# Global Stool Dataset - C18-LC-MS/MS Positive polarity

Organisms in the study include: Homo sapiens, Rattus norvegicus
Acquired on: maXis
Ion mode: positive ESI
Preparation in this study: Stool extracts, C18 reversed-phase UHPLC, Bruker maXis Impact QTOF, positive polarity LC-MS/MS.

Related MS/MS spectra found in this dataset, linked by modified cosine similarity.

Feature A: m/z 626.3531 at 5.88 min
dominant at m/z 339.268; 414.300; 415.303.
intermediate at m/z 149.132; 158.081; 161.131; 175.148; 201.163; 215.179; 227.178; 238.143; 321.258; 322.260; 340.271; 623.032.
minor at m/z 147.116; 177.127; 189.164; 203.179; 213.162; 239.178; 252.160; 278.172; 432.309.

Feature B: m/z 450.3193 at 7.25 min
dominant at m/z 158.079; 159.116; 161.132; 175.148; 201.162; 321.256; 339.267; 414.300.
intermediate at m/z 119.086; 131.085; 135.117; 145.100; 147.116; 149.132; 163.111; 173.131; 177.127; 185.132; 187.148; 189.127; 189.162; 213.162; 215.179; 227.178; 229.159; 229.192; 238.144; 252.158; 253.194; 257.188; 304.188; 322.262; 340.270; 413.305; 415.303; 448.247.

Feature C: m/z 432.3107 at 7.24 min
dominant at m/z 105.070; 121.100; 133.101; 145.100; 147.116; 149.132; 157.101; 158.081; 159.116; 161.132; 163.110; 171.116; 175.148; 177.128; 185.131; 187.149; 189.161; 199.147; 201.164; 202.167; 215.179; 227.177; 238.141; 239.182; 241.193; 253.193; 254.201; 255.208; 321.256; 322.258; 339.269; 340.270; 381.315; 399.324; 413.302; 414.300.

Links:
B to A: +176.034, +C6H8O6
C to B: +18.009, +H2O

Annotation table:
B: Level 3: C26H43NO5 | [M+H]+ | Glycoursodeoxycholic acid or isomer | CC(CCC(=O)NCC(=O)O)C1CCC2C3C(O)CC4CC(O)CCC4(C)C3CCC12C Could also be glycodeoxycholic acid (CC(CCC(=O)NCC(=O)O)C1CCC2C3CCC4CC(O)CCC4(C)C3CC(O)C12C). Belongs to Steroids and steroid derivatives.
A: Main product ions: 414.300 C26H40NO3+, 339.268 C24H35O+, 321.258 C24H33+. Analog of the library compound (CC(CCC(=O)O)C1CCC2C3CCC4CC(OC5OC(C(=O)O)C(O)C(O)C5O)CCC4(C)C3CC(O)C12C); mass difference +57.0215, +C2H3NO. Ion C32H52NO11+, neutral C32H51NO11. The scaffold is a hypothesis.
C: [M+H-H2O]+ of C26H43NO5: Glycoursodeoxycholic acid, CC(CCC(=O)NCC(=O)O)C1CCC2C3C(O)CC4CC(O)CCC4(C)C3CCC12C, or an isomer much like it. Class: Steroids and steroid derivatives. Estimated probability 0.96.
